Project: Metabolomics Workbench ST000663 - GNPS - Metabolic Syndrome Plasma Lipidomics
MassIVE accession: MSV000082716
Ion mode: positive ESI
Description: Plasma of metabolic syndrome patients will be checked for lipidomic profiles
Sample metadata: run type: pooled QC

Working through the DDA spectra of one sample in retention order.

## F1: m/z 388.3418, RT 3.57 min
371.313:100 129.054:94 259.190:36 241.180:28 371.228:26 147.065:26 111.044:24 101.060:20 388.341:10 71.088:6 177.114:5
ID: Ion formula C22H46NO4+; adduct and structure open. Likely class: Fatty Acyls.
Fragment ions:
  101.060 C5H9O2+
  111.044 C6H7O2+
  129.054 C6H9O3+
  147.065 C6H11O4+
  259.190 C14H27O4+
  371.313 C22H43O4+
  388.341 C22H46NO4+ (precursor)

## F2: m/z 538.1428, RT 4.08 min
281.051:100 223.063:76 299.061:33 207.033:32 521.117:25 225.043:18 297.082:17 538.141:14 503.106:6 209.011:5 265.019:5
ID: Not annotated.

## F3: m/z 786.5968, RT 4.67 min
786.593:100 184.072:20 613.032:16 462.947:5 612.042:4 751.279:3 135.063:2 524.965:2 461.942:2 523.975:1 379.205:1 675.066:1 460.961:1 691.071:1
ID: phosphatidylcholine; PC 36:2; C44H84NO8P; [M+H]+.
Fragment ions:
  184.072 C5H15NO4P+
  786.593 C44H85NO8P+ (precursor)

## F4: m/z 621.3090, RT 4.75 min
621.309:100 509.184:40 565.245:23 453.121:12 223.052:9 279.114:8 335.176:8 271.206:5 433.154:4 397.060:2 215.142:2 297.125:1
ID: Ion C33H51O7P2+, likely [M+H]+ of C33H50O7P2; structure open. Likely class: Benzene and substituted derivatives.
Structure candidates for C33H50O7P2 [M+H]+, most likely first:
  0.30 CC(C)(C)c1ccc(OP2OCC3(CO2)COP(=O)(Oc2ccc(C(C)(C)C)cc2C(C)(C)C)OC3)c(C(C)(C)C)c1
  0.04 CC(C)(C)c1ccc(OP2(=O)OCC3(CO2)COP(=O)(c2ccc(C(C)(C)C)cc2C(C)(C)C)OC3)c(C(C)(C)C)c1 (in silico)
  0.66 none of these
Fragment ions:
  215.142 C15H19O+
  271.206 C19H27O+
  279.114 C15H20O3P+
  397.060 C17H19O7P2+
  433.154 C19H31O7P2+
  453.121 C21H27O7P2+
  509.184 C25H35O7P2+
  565.245 C29H43O7P2+
  621.309 C33H51O7P2+ (precursor)

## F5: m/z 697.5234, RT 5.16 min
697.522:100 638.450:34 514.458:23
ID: [M+Na]+ of SM 32:1;O2, C37H75N2O6P.
Fragment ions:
  638.450 C34H66NNaO6P+
  697.522 C37H75N2NaO6P+ (precursor)

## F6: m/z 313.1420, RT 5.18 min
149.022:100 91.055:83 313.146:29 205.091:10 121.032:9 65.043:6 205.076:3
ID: Benzyl butyl phthalate, CCCCOC(=O)c1ccccc1C(=O)OCc1ccccc1 or a close isomer (C19H20O4, [M+H]+). Likely class: Benzene and substituted derivatives.
Structure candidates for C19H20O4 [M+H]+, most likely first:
  0.42 Benzyl butyl phthalate, CCCCOC(=O)c1ccccc1C(=O)OCc1ccccc1
  0.58 none of these
Fragment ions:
  91.055 C7H7+
  149.022 C8H5O3+
  313.146 C19H21O4+ (precursor)

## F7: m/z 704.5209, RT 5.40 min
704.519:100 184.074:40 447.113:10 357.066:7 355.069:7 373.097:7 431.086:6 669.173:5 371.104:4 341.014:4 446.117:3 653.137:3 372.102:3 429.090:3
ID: [M+H]+ of PC 30:1, C38H74NO8P (rule-based lipid annotation). Only the total of carbons and double bonds is known.
Fragment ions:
  184.074 C5H15NO4P+
  704.519 C38H75NO8P+ (precursor)

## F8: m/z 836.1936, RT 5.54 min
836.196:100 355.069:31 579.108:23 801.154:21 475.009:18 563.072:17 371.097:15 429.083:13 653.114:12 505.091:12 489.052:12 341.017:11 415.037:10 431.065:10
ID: Unassigned.
